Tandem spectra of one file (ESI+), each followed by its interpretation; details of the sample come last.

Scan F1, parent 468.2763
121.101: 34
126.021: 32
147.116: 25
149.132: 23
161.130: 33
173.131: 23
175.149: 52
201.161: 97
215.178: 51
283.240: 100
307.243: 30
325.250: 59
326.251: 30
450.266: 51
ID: CC(CC(=O)NCCS(=O)(=O)O)C1CCC2C3C(O)CC4CC(O)CCC4(C)C3CCC12C or a close isomer (C25H43NO6S, [M+H-H2O]+). (p = 0.93). Eluted at 235 s.
Structure candidates for C25H43NO6S [M+H-H2O]+, most likely first: CC(CC(=O)NCCS(=O)(=O)O)C1CCC2C3C(O)CC4CC(O)CCC4(C)C3CCC12C (21%) | not listed (79%)
Peak assignments: 121.101: C9H13+ | 126.021: C2H8NO3S+ | 147.116: C11H15+ | 149.132: C11H17+ | 161.130: C12H17+ | 173.131: C13H17+ | 175.149: C13H19+ | 201.161: C15H21+ | 215.178: C16H23+ | 283.240: C21H31+ loss of C4H11NO5S | 325.250: C23H33O+ loss of C2H9NO4S | 326.251: C19H36NOS+ loss of C6H6O4 | 450.266: C25H40NO4S+ loss of H2O

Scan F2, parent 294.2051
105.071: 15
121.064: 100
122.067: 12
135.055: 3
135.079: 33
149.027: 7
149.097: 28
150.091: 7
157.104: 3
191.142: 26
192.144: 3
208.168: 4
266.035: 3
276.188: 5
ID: Ion formula C17H28NO3+; adduct and structure open. (p = 1.00). Eluted at 270 s.
Peak assignments: 121.064: C8H9O+ loss of C9H19NO2 | 135.079: C9H11O+ loss of C8H17NO2 | 149.097: C10H13O+ loss of C7H15NO2 | 150.091: C9H12NO+ loss of C8H16O2 | 191.142: C13H19O+ loss of C4H9NO2

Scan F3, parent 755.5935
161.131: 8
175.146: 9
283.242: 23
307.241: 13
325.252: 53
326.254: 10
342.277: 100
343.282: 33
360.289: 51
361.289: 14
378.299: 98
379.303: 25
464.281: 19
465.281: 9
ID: Ion formula C46H79N2O6+; adduct and structure open. Class: Steroids and steroid derivatives. (p = 0.97). Eluted at 280 s.
Peak assignments: 161.131: C12H17+ | 175.146: C13H19+ | 283.242: C21H31+ | 325.252: C23H33O+ | 342.277: C23H36NO+ | 360.289: C23H38NO2+ | 378.299: C23H40NO3+

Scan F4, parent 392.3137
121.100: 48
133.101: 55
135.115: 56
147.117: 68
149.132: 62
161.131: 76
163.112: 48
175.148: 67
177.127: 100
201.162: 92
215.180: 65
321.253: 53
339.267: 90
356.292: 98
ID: Likely formula C24H41NO3 ([M+H]+, ion C24H42NO3+). Class: Steroids and steroid derivatives. (p = 0.97). Eluted at 306 s.
Structure candidates for C24H41NO3 [M+H]+, most likely first: CC(CCC(N)=O)C1CCC2C3C(O)CC4CC(O)CCC4(C)C3CCC12C (25%) | CC(CCC(N)=O)C1CCC2C3CC(O)C4CC(O)CCC4(C)C3CCC12C (in silico) (8%) | not listed (67%)
Peak assignments: 121.100: C9H13+ | 133.101: C10H13+ | 135.115: C10H15+ | 147.117: C11H15+ | 149.132: C11H17+ | 161.131: C12H17+ | 163.112: C11H15O+ | 175.148: C13H19+ | 177.127: C12H17O+ | 201.162: C15H21+ loss of C9H21NO3 | 215.180: C16H23+ loss of C8H19NO3 | 321.253: C24H33+ loss of H9NO3 | 339.267: C24H35O+ loss of 2 H2O + NH3 | 356.292: C24H38NO+ loss of 2 H2O

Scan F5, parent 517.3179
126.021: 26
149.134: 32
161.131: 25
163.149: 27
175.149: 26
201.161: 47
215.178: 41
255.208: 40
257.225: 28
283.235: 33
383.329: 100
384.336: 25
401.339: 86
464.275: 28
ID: Likely formula C27H48O7S ([M+H]+, ion C27H49O7S+). Class: Steroids and steroid derivatives. (p = 0.93). Eluted at 315 s.
Peak assignments: 149.134: C11H17+ | 161.131: C12H17+ | 163.149: C12H19+ | 175.149: C13H19+ | 201.161: C15H21+ | 215.178: C16H23+ | 255.208: C19H27+ | 257.225: C19H29+ | 383.329: C24H47OS+ loss of C3H2O6 | 401.339: C24H49O2S+ loss of C3O5

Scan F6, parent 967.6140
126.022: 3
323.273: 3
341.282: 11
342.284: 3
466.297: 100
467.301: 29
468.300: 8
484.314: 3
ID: Ion formula C52H91N2O10S2+; adduct and structure open. (p = 0.95). Eluted at 316 s.

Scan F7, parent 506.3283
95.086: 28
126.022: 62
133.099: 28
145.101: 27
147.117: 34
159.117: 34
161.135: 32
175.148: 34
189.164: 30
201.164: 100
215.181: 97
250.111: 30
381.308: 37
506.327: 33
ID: Likely formula C29H51NO6S ([M+H-2H2O]+, ion C29H48NO4S+). Class: Steroids and steroid derivatives. (p = 0.93). Eluted at 324 s.
Structure candidates for C29H51NO6S [M+H-2H2O]+, most likely first: 3alpha,7alpha-dihydroxy-5beta-cholestan-26-oyl taurine, CC(CCCC(C)C1CCC2C3C(O)CC4CC(O)CCC4(C)C3CCC12C)C(=O)NCCS(=O)(=O)O (48%) | not listed (52%)
Peak assignments: 95.086: C7H11+ | 126.022: C2H8NO3S+ | 133.099: C10H13+ | 145.101: C11H13+ | 147.117: C11H15+ | 159.117: C12H15+ | 161.135: C9H21S+ | 175.148: C13H19+ | 201.164: C15H21+ | 250.111: C10H20NO4S+ | 506.327: C29H48NO4S+ precursor

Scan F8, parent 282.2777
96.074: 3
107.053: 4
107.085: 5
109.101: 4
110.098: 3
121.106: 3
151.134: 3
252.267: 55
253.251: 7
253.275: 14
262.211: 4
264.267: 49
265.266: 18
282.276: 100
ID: Ion formula C18H36NO+; adduct and structure open. (p = 1.00). Eluted at 329 s.
Peak assignments: 107.085: C8H11+ loss of C10H25NO | 109.101: C8H13+ loss of C10H23NO | 110.098: C7H12N+ loss of C11H24O | 252.267: C17H34N+ loss of CH2O | 253.251: C17H33O+ loss of CH3N | 264.267: C18H34N+ loss of H2O | 282.276: C18H36NO+ precursor

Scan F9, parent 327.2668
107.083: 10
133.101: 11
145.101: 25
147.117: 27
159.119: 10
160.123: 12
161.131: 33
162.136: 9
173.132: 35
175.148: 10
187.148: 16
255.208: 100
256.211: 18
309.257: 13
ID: Ion formula C23H35O+; adduct and structure open. Class: Steroids and steroid derivatives. (p = 1.00). Eluted at 336 s.
Structure candidates, most likely first: CC(=O)C(C)C1CCC2C3CC=C4CC(O)CCC4(C)C3CCC12C as [M+H-H2O]+ (13%) | CC(=O)C(C)C1CCC2C3CCC4CC(O)CCC4(C)C3CC(O)C12C as [M+H-2H2O]+ (in silico) (11%) | C=C=CC(O)C1CCC2C3CCC4CC(O)CCC4(C)C3CCC12C as [M+H-H2O]+ (3%) | not listed (73%)
Peak assignments: 133.101: C10H13+ loss of C13H22O | 145.101: C11H13+ loss of C12H22O | 147.117: C11H15+ loss of C12H20O | 161.131: C12H17+ loss of C11H18O | 173.132: C13H17+ loss of C10H18O | 175.148: C13H19+ loss of C10H16O | 187.148: C14H19+ loss of C9H16O | 255.208: C19H27+ loss of C4H8O | 309.257: C23H33+ loss of H2O

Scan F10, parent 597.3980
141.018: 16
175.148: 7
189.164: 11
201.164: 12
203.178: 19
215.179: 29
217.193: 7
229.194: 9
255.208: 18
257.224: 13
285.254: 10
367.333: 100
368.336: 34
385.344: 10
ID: Likely formula C33H56O9 ([M+H]+, ion C33H57O9+). (p = 0.97). Eluted at 340 s.
Peak assignments: 141.018: C6H5O4+ | 175.148: C13H19+ | 189.164: C14H21+ | 201.164: C15H21+ | 203.178: C15H23+ | 215.179: C16H23+ | 217.193: C16H25+ | 229.194: C17H25+ | 255.208: C19H27+ | 257.224: C19H29+ | 285.254: C21H33+ | 367.333: C27H43+ | 385.344: C27H45O+

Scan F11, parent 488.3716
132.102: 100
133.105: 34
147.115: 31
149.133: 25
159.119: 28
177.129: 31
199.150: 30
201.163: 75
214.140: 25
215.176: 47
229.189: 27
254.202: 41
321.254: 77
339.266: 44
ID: Ion formula C30H50NO4+; adduct and structure open. Class: Steroids and steroid derivatives. (p = 0.96). Eluted at 345 s.
Peak assignments: 132.102: C6H14NO2+ | 147.115: C11H15+ | 149.133: C11H17+ | 177.129: C12H17O+ | 199.150: C15H19+ | 201.163: C15H21+ | 339.266: C24H35O+ loss of C6H15NO3

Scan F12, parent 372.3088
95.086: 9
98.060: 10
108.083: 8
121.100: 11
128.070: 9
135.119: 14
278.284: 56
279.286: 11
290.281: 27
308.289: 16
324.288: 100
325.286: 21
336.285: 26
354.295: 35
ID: Ion formula C21H42NO4+; adduct and structure open. (p = 0.99). Eluted at 346 s.
Peak assignments: 95.086: C7H11+ | 98.060: C5H8NO+ | 121.100: C9H13+ | 128.070: C6H10NO2+ | 278.284: C19H36N+ loss of C2H6O4 | 290.281: C20H36N+ loss of CH6O4 | 324.288: C20H38NO2+ loss of CH4O2 | 336.285: C21H38NO2+ loss of 2 H2O

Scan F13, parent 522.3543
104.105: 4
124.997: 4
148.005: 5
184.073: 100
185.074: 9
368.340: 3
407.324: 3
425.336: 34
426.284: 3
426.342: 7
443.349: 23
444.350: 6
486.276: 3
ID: Ion formula C26H53NO7P+; adduct and structure open. Class: Glycerophospholipids. (p = 0.97). Eluted at 361 s.
Peak assignments: 104.105: C5H14NO+ | 425.336: C22H50O5P+ loss of C4H3NO2

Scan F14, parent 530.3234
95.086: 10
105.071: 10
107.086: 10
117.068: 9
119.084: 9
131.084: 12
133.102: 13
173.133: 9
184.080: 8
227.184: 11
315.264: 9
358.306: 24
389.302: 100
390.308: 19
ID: Ion formula C27H49NO7P+; adduct and structure open. Class: Glycerophospholipids. (p = 0.98). Eluted at 368 s.
Peak assignments: 95.086: C7H11+ | 105.071: C8H9+ | 107.086: C8H11+ | 117.068: C9H9+ | 119.084: C9H11+ | 131.084: C10H11+ | 133.102: C10H13+ | 173.133: C13H17+ | 315.264: C22H35O+ | 389.302: C25H41O3+ loss of C2H8NO4P

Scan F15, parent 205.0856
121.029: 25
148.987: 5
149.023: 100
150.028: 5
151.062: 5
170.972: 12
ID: Ion formula C12H13O3+; adduct and structure open. (p = 0.99). Eluted at 384 s.
Structure candidates for C12H14O4 [M+H-H2O]+, most likely first: Monobutyl phthalate, CCCCOC(=O)c1ccccc1C(=O)O (32%) | not listed (68%)
Peak assignments: 121.029: C7H5O2+ loss of C5H8O | 149.023: C8H5O3+ loss of C4H8

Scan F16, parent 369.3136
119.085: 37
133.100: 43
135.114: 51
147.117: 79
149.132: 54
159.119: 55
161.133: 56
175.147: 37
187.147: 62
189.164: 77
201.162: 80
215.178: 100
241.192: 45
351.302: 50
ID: Ion formula C26H41O+; adduct and structure open. Class: Steroids and steroid derivatives. (p = 0.98). Eluted at 396 s.
Structure candidates, most likely first: CC(=O)C(C)CC(C)C1CCC2C3C(O)CC4CC(O)CCC4(C)C3CCC12C as [M+H-2H2O]+ (8%) | CCC(=O)CCC(C)C1CCC2C3CC=C4CC(O)CCC4(C)C3CCC12C as [M+H-H2O]+ (5%) | CCC(=O)CCC(C)C1CCC2C3C(O)CC4CC(O)CCC4(C)C3CCC12C as [M+H-2H2O]+ (in silico) (4%) | CCC(=O)CCC(C)C1CCC2C3CC(O)C4CC(O)CCC4(C)C3CCC12C as [M+H-2H2O]+ (in silico) (3%) | not listed (80%)
Peak assignments: 119.085: C9H11+ | 133.100: C10H13+ | 147.117: C11H15+ | 149.132: C11H17+ | 161.133: C12H17+ | 175.147: C13H19+ loss of C13H22O | 187.147: C14H19+ loss of C12H22O | 189.164: C14H21+ loss of C12H20O | 201.162: C15H21+ loss of C11H20O | 215.178: C16H23+ loss of C10H18O | 241.192: C18H25+ loss of C8H16O | 351.302: C26H39+ loss of H2O

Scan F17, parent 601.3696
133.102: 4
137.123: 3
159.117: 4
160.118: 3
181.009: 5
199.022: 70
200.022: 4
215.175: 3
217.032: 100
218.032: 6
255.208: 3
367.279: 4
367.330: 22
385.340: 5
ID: Likely formula C33H54O8 ([M+Na]+, ion C33H54NaO8+). Class: Steroids and steroid derivatives. (p = 0.90). Eluted at 398 s.
Peak assignments: 133.102: C10H13+ | 159.117: C12H15+ | 181.009: C6H6NaO5+ | 385.340: C25H46NaO+

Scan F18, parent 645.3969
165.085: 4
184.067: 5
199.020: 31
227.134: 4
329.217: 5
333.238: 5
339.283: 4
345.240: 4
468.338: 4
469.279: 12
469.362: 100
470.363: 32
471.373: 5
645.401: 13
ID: Likely formula C35H58O9 ([M+Na]+, ion C35H58NaO9+). (p = 0.93). Eluted at 407 s.
Peak assignments: 199.020: C6H8NaO6+ | 469.362: C29H50NaO3+ loss of C6H8O6 | 645.401: C35H58NaO9+ precursor

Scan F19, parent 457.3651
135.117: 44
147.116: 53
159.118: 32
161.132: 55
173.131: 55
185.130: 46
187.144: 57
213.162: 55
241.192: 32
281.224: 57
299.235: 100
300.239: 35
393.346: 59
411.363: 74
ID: Ion formula C30H49O3+; adduct and structure open. (p = 1.00). Eluted at 416 s.
Peak assignments: 135.117: C10H15+ | 147.116: C11H15+ | 159.118: C12H15+ | 161.132: C12H17+ | 173.131: C13H17+ | 185.130: C14H17+ | 213.162: C16H21+ | 241.192: C18H25+ | 281.224: C21H29+ loss of C9H20O3 | 299.235: C21H31O+ loss of C9H18O2 | 393.346: C29H45+ loss of CH2O2 + H2O | 411.363: C29H47O+ loss of CH2O2

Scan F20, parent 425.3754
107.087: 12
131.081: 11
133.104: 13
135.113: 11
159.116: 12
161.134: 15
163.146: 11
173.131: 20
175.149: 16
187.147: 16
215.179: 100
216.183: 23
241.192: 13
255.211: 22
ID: Ion formula C30H49O+; adduct and structure open. (p = 0.94). Eluted at 421 s.
Peak assignments: 107.087: C8H11+ | 159.116: C12H15+ | 173.131: C13H17+ | 175.149: C13H19+ | 187.147: C14H19+ | 215.179: C16H23+ | 241.192: C18H25+ loss of C12H24O | 255.211: C19H27+ loss of C11H22O

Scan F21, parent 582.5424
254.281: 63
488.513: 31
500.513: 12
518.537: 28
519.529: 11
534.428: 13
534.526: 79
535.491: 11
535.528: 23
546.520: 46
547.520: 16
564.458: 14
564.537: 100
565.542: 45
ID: Likely formula C36H71NO4 ([M+H]+, ion C36H72NO4+). (p = 0.93). Eluted at 524 s.
Structure candidates for C36H71NO4 [M+H]+, most likely first: CCCCCCCCCCCCCC=CC(O)C(CO)NC(CCCCCCCCCCCCCCCC)C(=O)O (in silico) (7%) | not listed (93%)
Peak assignments: 254.281: C17H36N+ | 488.513: C34H66N+ loss of C2H6O4 | 500.513: C35H66N+ loss of CH6O4 | 534.526: C35H68NO2+ loss of CH4O2 | 546.520: C36H68NO2+ loss of 2 H2O | 564.537: C36H70NO3+ loss of H2O

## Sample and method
Source given for the study: animalia
Acquired on: maXis
Preparation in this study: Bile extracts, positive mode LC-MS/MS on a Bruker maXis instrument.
Method: positive mode LC-MS/MS, maXis
Material: bile
Study: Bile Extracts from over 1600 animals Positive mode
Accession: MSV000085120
